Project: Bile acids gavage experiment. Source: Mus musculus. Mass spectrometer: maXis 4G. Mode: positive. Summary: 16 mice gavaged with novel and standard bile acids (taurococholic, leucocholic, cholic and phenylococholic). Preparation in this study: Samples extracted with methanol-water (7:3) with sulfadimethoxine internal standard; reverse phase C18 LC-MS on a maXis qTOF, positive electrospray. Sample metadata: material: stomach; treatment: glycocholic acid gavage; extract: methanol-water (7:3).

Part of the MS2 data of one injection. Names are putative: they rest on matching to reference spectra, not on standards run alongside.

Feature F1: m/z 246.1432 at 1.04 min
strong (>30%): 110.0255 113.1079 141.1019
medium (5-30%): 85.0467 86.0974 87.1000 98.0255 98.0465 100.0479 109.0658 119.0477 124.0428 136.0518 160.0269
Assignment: Likely formula C10H19N3O4 ([M+H]+, ion C10H20N3O4+).
Structure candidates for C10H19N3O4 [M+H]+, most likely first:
  Asn-Leu, CC(C)CC(NC(=O)C(N)CC(N)=O)C(=O)O 31%
  none of these 69%
Peaks:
  86.0974 C5H12N+
  109.0658 C7H9O+
  113.1079 C6H13N2+
  141.1019 C7H13N2O+

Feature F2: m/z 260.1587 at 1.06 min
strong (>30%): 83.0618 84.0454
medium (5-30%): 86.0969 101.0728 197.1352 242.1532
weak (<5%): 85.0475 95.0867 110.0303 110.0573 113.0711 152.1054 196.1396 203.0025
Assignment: Likely formula C11H21N3O4 ([M+H]+, ion C11H22N3O4+).
Structure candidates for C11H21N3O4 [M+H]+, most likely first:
  Gln-Leu, CC(C)CC(NC(=O)C(N)CCC(N)=O)C(=O)O 8%
  Gln-Ile, CCC(C)C(NC(=O)C(N)CCC(N)=O)C(=O)O 3%
  none of these 89%
Peaks:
  84.0454 C4H6NO+
  86.0969 C5H12N+
  95.0867 C7H11+
  113.0711 C5H9N2O+

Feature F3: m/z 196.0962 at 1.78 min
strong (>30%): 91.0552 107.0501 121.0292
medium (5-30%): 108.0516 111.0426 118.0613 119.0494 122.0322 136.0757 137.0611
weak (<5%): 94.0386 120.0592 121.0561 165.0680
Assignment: Composition C10H14NO3+; not identified further.
Peaks:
  91.0552 C7H7+
  107.0501 C7H7O+ (C3H7NO2 lost)
  119.0494 C8H7O+ (C2H7NO2 lost)
  121.0292 C7H5O2+ (C3H9NO lost)
  136.0757 C8H10NO+ (C2H4O2 lost)
  137.0611 C8H9O2+ (C2H5NO lost)

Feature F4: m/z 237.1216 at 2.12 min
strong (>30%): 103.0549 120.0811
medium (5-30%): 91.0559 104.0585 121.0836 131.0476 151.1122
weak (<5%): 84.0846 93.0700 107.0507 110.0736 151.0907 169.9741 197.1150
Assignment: Likely formula C12H16N2O3 ([M+H]+, ion C12H17N2O3+).
Peaks:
  93.0700 C7H9+
  103.0549 C8H7+
  120.0811 C8H10N+
  151.1122 C10H15O+ (C2H2N2O2 lost)

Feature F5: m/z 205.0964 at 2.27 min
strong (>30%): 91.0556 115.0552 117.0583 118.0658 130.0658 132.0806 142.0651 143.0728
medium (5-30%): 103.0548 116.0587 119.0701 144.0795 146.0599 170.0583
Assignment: Composition C11H13N2O2+; not identified further. Possibly formed in the source.
Peaks:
  103.0548 C8H7+
  115.0552 C9H7+ (C2H6N2O2 lost)
  117.0583 C8H7N+•
  118.0658 C8H8N+ (C3H5NO2 lost)
  130.0658 C9H8N+ (C2H5NO2 lost)
  132.0806 C9H10N+ (C2H3NO2 lost)
  142.0651 C10H8N+ (CH5NO2 lost)
  143.0728 C10H9N+•
  146.0599 C9H8NO+ (C2H5NO lost)

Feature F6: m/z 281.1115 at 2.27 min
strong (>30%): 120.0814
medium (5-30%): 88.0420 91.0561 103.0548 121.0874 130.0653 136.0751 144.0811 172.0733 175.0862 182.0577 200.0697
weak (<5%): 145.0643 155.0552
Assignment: [M+H]+ of C13H16N2O5. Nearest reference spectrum Asp-Phe, NC(CC(=O)O)C(O)=NC(Cc1ccccc1)C(=O)O; the fit is partial, so an isomer is as likely.
Peaks:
  103.0548 C8H7+
  120.0814 C8H10N+
  130.0653 C9H8N+
  144.0811 C10H10N+

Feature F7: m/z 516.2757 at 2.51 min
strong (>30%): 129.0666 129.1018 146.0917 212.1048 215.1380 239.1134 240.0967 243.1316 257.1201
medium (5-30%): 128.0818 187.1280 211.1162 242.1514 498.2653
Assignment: Likely formula C21H37N7O8 ([M+H]+, ion C21H38N7O8+). Likely class: Polypeptides.
Structure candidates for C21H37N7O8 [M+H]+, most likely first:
  CC(C)CC(NC(=O)C(CCC(N)=O)NC(=O)C(CCC(N)=O)NC(=O)C(N)CCC(N)=O)C(=O)O (in silico) 9%
  CCC(C)C(NC(=O)C(CCC(N)=O)NC(=O)C(CCC(N)=O)NC(=O)C(N)CCC(N)=O)C(=O)O (in silico) 7%
  none of these 84%
Peaks:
  128.0818 C5H10N3O+
  129.0666 C5H9N2O2+
  129.1018 C6H13N2O+
  242.1514 C11H20N3O3+
  243.1316 C6H19N4O6+
  498.2653 C21H36N7O7+ (H2O lost)

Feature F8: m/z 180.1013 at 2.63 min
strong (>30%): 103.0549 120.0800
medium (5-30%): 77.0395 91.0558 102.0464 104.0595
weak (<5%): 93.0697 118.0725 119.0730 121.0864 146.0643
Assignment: Likely formula C10H13NO2 ([M+H]+, ion C10H14NO2+).
Structure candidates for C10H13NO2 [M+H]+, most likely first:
  Methyl l-phenylalaninate, COC(=O)C(N)Cc1ccccc1 23%
  N-(2-hydroxy-2-phenylethyl)acetamide, CC(=O)NCC(O)c1ccccc1 3%
  none of these 74%
Peaks:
  77.0395 C6H5+
  103.0549 C8H7+ (C2H7NO2 lost)
  120.0800 C8H10N+ (C2H4O2 lost)

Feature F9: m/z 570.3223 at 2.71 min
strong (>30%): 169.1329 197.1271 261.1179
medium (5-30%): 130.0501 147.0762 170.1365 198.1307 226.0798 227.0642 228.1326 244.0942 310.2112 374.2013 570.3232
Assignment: Likely formula C25H43N7O8 ([M+H]+, ion C25H44N7O8+).
Peaks:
  130.0501 C5H8NO3+
  147.0762 C5H11N2O3+
  197.1271 C8H15N5O+•
  228.1326 C8H16N6O2+•
  261.1179 C7H15N7O4+•
  374.2013 C10H28N7O8+
  570.3232 C25H44N7O8+ precursor

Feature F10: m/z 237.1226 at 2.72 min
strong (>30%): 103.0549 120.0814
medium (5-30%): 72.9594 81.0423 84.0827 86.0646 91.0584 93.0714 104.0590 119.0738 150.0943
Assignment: Likely formula C12H16N2O3 ([M+H]+, ion C12H17N2O3+).
Peaks:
  103.0549 C8H7+
  120.0814 C8H10N+

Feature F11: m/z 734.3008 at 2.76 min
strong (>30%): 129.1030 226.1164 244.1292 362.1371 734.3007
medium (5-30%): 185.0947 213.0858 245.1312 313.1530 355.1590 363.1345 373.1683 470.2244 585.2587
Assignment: Likely formula C29H47N7O13S ([M+H]+, ion C29H48N7O13S+).
Peaks:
  129.1030 C6H13N2O+
  244.1292 C10H18N3O4+
  734.3007 C29H48N7O13S+ precursor

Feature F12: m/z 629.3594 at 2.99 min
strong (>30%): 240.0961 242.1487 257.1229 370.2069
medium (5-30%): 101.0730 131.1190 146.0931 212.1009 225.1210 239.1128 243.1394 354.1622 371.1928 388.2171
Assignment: Likely formula C27H48N8O9 ([M+H]+, ion C27H49N8O9+).
Peaks:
  131.1190 C6H15N2O+
  146.0931 C5H12N3O2+
  242.1487 C9H18N6O2+•
  243.1394 C16H19O2+
  257.1229 C9H21O8+
  354.1622 C11H24N5O8+
  371.1928 C16H27N4O6+

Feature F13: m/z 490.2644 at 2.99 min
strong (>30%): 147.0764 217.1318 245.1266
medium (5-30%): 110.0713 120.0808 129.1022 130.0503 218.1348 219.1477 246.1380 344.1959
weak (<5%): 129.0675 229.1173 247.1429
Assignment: Likely formula C24H35N5O6 ([M+H]+, ion C24H36N5O6+).
Structure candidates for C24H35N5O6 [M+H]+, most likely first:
  CC(C)C(NC(=O)C(Cc1ccccc1)NC(=O)C1CCCN1)C(=O)NC(CCC(N)=O)C(=O)O (in silico) 21%
  none of these 79%
Peaks:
  110.0713 C5H8N3+
  120.0808 C8H10N+
  129.1022 C6H13N2O+
  130.0503 C5H8NO3+
  147.0764 C5H11N2O3+
  246.1380 C14H18N2O2+•

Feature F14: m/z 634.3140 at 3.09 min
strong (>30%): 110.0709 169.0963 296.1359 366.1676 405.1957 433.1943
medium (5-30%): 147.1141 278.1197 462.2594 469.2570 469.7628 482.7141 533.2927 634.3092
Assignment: Composition C27H45N7NaO9+; not identified further. Another ion of the same compound would help confirm this.
Peaks:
  110.0709 C5H8N3+
  405.1957 C14H30N4NaO8+

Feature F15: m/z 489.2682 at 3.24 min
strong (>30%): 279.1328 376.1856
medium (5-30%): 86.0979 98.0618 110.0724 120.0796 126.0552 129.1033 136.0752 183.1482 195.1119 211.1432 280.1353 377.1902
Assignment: Likely formula C25H36N4O6 ([M+H]+, ion C25H37N4O6+).
Structure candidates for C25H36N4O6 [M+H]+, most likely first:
  CCC(C)C(N)C(=O)N1CCCC1C(=O)N1CCCC1C(=O)NC(Cc1ccc(O)cc1)C(=O)O (in silico) 12%
  CC(C)CC(N)C(=O)N1CCCC1C(=O)N1CCCC1C(=O)NC(Cc1ccc(O)cc1)C(=O)O (in silico) 8%
  none of these 80%
Peaks:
  110.0724 C5H8N3+
  126.0552 C6H8NO2+
  129.1033 C6H13N2O+
  136.0752 C8H10NO+
  195.1119 C10H15N2O2+
  211.1432 C11H19N2O2+
  279.1328 C14H19N2O4+
  376.1856 C19H26N3O5+

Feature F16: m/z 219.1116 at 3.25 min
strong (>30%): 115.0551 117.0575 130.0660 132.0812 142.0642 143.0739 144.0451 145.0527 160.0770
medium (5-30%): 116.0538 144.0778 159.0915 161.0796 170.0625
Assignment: Composition C12H15N2O2+; not identified further.
Peaks:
  115.0551 C9H7+
  117.0575 C8H7N+•
  130.0660 C9H8N+ (C3H7NO2 lost)
  132.0812 C9H10N+ (C3H5NO2 lost)
  143.0739 C10H9N+•
  144.0451 C9H6NO+ (C3H9NO lost)
  145.0527 C9H7NO+•
  159.0915 C10H11N2+ (C2H4O2 lost)
  160.0770 C10H10NO+ (C2H5NO lost)

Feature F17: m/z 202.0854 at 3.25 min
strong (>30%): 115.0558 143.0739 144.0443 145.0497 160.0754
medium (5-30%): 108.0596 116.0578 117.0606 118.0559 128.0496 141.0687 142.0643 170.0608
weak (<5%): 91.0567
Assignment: Composition C12H12NO2+; not identified further.
Peaks:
  128.0496 C9H6N+ (C3H6O2 lost)
  142.0643 C10H8N+ (C2H4O2 lost)
  143.0739 C10H9N+•
  144.0443 C9H6NO+ (C3H6O lost)
  160.0754 C10H10NO+ (C2H2O lost)
  170.0608 C11H8NO+ (CH4O lost)

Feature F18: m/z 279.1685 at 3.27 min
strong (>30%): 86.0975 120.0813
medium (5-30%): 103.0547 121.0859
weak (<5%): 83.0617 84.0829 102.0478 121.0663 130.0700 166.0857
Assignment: Composition C15H23N2O3+; not identified further. Likely class: Carboxylic acids and derivatives.
Peaks:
  86.0975 C5H12N+
  103.0547 C8H7+
  120.0813 C8H10N+

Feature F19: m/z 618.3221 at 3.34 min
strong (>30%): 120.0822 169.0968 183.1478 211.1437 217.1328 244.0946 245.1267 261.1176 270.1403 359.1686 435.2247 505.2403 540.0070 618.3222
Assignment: Likely formula C29H43N7O8 ([M+H]+, ion C29H44N7O8+).
Structure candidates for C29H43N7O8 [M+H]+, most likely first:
  CCC(C)C(N)C(=O)N1CCCC1C(=O)NC(Cc1ccccc1)C(=O)NC(CC(N)=O)C(=O)NC(CCC(N)=O)C(=O)O (in silico) 11%
  none of these 89%
Peaks:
  169.0968 C8H13N2O2+
  211.1437 C11H19N2O2+
  270.1403 C7H20N5O6+
  435.2247 C21H31N4O6+
  505.2403 C23H33N6O7+
  618.3222 C29H44N7O8+ precursor

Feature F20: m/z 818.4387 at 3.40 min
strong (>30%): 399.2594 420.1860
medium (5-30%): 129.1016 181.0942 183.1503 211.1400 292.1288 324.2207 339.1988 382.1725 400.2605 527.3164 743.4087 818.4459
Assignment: Likely formula C38H59N9O11 ([M+H]+, ion C38H60N9O11+).
Peaks:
  129.1016 C6H13N2O+
  183.1503 C10H19N2O+
  211.1400 C6H19N4O4+
  339.1988 C11H27N6O6+
  743.4087 C36H55N8O9+ (C2H5NO2 lost)
  818.4459 C38H60N9O11+ precursor
